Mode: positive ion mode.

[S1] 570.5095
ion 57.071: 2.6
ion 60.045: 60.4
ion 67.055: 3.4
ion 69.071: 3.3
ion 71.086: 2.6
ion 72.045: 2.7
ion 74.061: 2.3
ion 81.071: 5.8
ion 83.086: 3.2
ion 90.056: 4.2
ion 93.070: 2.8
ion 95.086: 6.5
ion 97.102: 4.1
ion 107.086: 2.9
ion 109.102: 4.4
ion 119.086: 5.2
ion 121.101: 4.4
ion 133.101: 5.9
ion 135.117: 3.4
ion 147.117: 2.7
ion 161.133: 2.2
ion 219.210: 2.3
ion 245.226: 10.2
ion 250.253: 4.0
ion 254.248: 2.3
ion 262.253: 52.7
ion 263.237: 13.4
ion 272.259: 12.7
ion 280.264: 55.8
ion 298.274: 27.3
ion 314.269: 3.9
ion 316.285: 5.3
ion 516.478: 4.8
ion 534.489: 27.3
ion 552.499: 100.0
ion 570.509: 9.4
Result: Composition C34H68NO5+; not identified further. Estimated probability 1.00. RT = 7.8 min

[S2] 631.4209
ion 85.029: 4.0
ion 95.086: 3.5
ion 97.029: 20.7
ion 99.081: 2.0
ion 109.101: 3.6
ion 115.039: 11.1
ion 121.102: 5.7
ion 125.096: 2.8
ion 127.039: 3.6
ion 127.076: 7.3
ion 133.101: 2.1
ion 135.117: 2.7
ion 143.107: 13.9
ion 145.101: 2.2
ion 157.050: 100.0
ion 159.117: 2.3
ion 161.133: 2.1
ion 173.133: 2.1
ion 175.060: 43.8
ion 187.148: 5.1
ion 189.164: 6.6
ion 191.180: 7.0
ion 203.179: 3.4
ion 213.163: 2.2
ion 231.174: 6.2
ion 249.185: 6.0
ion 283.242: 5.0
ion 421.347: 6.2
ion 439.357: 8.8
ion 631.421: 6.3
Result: Composition C37H59O8+; not identified further. Likely class: Prenol lipids. Estimated probability 0.99. RT = 7.8 min

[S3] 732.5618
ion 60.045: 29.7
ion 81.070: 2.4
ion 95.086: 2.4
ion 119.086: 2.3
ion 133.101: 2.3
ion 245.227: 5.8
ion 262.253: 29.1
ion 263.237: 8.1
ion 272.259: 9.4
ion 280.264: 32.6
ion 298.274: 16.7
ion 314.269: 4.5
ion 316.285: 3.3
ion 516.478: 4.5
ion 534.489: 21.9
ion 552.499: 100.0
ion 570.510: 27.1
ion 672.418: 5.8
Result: C40H78NO10+; most likely C40H77NO10 as [M+H]+. No structure assigned. Likely class: Sphingolipids. Estimated probability 0.99. RT = 7.8 min

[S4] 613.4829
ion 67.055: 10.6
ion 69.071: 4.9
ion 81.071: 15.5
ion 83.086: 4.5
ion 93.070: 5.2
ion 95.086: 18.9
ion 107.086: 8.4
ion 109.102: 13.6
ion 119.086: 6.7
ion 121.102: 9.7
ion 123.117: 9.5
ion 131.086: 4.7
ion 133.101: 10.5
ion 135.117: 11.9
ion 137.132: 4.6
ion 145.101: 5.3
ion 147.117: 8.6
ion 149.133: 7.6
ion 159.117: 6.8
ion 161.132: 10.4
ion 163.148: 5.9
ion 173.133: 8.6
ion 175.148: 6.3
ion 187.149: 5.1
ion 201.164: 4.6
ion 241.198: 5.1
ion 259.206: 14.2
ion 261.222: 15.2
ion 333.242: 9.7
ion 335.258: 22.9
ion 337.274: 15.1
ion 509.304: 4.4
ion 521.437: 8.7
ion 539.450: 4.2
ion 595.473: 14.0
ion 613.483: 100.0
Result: C39H65O5+; most likely C39H64O5 as [M+H]+. No structure assigned. Estimated probability 0.98. RT = 7.8 min

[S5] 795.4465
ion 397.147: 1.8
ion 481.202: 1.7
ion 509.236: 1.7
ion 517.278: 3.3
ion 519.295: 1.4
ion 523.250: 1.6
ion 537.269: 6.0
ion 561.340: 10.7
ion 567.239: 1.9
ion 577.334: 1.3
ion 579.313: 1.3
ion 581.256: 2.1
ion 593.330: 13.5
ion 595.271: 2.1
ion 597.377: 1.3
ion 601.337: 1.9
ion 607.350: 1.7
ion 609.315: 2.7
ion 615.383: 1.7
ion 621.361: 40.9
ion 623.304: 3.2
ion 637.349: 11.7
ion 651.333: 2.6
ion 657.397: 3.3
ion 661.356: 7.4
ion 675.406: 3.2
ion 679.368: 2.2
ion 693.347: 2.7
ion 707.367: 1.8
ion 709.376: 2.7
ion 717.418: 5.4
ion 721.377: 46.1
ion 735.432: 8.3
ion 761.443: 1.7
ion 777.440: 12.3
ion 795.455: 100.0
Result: Unknown. RT = 7.8 min

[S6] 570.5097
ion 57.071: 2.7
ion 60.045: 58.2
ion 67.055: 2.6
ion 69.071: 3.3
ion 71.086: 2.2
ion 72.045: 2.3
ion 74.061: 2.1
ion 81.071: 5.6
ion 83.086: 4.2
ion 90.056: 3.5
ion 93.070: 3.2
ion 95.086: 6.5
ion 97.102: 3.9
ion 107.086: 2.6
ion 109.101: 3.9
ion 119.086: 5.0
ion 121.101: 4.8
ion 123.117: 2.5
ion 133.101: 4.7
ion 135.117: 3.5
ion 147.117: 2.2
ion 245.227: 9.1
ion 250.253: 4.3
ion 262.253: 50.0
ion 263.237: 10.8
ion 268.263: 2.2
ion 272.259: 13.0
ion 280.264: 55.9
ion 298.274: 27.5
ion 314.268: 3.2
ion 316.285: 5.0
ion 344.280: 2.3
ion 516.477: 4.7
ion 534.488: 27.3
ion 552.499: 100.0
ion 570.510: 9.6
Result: Composition C34H68NO5+; not identified further. Estimated probability 1.00. RT = 7.8 min

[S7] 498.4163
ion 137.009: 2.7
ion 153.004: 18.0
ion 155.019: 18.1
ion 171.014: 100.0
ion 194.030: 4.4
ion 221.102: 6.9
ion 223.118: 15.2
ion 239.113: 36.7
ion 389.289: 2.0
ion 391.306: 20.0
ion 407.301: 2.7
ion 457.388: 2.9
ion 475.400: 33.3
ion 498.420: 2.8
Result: No confident match or formula. RT = 7.8 min

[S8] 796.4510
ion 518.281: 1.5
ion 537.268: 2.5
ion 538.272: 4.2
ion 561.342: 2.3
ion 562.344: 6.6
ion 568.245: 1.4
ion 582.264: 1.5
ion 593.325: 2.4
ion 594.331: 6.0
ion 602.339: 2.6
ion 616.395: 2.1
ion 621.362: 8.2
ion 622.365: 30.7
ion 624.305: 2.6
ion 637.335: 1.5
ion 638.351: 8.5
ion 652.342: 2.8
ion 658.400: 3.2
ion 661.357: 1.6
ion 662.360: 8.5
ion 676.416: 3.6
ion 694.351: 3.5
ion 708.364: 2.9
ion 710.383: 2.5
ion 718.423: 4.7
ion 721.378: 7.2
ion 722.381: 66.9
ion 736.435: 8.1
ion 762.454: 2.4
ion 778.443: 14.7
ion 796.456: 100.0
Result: Not annotated. RT = 7.8 min

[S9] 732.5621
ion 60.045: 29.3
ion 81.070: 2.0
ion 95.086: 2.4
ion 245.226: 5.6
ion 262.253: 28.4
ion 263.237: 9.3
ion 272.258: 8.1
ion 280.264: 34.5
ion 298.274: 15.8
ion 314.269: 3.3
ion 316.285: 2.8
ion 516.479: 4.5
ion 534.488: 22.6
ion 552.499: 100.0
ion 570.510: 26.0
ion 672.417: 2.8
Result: C40H78NO10+; most likely C40H77NO10 as [M+H]+. No structure assigned. Likely class: Sphingolipids. Estimated probability 0.99. RT = 7.8 min

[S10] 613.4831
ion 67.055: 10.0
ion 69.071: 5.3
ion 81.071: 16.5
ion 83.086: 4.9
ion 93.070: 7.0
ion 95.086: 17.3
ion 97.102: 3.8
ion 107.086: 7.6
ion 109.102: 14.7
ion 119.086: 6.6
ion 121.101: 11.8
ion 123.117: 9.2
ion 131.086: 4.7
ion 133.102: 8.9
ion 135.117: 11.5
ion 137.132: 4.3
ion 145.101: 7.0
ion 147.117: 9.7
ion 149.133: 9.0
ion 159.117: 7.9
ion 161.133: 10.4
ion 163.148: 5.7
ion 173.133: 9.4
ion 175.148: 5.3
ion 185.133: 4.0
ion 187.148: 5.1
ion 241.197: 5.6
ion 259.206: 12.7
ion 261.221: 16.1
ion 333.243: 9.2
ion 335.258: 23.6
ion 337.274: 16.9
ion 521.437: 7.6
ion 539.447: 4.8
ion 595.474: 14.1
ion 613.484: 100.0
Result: C39H65O5+; most likely C39H64O5 as [M+H]+. No structure assigned. Likely class: Glycerolipids. Estimated probability 0.98. RT = 7.8 min

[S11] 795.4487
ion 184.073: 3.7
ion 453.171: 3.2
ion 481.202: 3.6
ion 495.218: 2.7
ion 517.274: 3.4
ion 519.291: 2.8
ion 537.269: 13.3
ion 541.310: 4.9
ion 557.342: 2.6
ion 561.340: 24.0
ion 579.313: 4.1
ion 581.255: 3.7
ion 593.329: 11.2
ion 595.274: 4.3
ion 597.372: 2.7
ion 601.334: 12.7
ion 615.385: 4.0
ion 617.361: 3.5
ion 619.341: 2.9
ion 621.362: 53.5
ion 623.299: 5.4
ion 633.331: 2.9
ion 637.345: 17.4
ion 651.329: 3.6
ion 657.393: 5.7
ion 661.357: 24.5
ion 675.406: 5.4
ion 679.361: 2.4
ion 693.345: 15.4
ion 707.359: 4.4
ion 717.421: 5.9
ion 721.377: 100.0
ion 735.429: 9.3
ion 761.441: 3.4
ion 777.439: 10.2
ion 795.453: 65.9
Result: Unknown. RT = 7.8 min

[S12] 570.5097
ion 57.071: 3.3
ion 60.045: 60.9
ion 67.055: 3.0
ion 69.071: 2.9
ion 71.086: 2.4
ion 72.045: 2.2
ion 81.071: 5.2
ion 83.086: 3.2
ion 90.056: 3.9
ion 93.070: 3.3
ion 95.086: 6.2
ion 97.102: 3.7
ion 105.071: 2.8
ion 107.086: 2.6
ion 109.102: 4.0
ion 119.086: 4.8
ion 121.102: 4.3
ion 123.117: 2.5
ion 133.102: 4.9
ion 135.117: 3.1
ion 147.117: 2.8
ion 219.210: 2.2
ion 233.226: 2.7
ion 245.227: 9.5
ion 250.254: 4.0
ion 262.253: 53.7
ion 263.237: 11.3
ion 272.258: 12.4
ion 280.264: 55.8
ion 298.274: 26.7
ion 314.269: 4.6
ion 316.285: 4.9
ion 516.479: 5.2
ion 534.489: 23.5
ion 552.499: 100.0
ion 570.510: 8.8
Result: Composition C34H68NO5+; not identified further. Estimated probability 1.00. RT = 7.8 min

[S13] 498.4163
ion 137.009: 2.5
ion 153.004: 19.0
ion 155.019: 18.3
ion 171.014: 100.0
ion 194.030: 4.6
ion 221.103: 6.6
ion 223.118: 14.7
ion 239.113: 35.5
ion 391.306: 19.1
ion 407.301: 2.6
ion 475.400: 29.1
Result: Not annotated. RT = 7.8 min

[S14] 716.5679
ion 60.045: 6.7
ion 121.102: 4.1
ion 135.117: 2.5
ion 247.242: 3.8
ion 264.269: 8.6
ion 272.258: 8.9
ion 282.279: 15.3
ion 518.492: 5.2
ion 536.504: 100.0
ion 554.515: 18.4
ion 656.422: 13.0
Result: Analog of HexCer 34:0;O4; mass difference -18.0106, -H2O. That gives C40H78NO9+. The scaffold is a hypothesis. RT = 7.8 min

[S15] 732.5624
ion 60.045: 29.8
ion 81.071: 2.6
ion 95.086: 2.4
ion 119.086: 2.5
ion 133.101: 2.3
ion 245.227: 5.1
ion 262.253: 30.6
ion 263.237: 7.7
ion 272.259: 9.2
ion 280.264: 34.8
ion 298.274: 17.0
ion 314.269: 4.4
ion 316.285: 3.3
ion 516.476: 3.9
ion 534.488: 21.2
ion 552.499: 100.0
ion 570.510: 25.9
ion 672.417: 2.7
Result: C40H78NO10+; most likely C40H77NO10 as [M+H]+. No structure assigned. Likely class: Sphingolipids. Estimated probability 0.99. RT = 7.8 min

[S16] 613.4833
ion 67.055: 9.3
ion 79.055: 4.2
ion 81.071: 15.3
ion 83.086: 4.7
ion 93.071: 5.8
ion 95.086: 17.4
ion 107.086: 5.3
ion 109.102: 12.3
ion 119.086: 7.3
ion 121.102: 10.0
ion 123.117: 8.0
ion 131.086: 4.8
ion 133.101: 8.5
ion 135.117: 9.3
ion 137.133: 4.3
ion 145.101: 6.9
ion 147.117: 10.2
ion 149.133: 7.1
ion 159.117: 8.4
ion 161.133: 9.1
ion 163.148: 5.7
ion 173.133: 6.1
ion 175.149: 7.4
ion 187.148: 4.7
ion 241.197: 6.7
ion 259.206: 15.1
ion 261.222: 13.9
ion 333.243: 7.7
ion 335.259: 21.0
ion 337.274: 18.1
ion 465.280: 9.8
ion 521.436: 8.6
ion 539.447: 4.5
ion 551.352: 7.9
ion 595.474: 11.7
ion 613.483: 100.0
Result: C39H65O5+; most likely C39H64O5 as [M+H]+. No structure assigned. Likely class: Glycerolipids. Estimated probability 0.97. RT = 7.8 min

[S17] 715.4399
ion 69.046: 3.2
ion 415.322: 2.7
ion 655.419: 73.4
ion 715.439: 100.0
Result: Unknown. RT = 7.8 min

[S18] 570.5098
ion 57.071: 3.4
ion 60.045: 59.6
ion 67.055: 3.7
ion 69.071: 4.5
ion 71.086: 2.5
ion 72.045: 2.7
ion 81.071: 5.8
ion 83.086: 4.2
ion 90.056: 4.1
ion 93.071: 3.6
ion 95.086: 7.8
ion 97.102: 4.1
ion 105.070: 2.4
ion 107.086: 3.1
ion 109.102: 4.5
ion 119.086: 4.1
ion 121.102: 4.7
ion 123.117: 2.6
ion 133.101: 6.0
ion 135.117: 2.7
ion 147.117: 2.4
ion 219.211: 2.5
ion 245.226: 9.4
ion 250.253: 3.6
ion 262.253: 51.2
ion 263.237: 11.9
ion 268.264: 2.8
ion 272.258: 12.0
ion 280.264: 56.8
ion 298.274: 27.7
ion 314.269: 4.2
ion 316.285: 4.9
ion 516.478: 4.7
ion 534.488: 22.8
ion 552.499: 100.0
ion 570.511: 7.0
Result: Composition C34H68NO5+; not identified further. Estimated probability 1.00. RT = 7.8 min

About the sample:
Organism: Betula populifolia
Mass spectrometer: Orbitrap Fusion
Material: flower
Setting: botanical garden, adult live plants
Title: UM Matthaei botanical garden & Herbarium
Keywords: Plant peptides
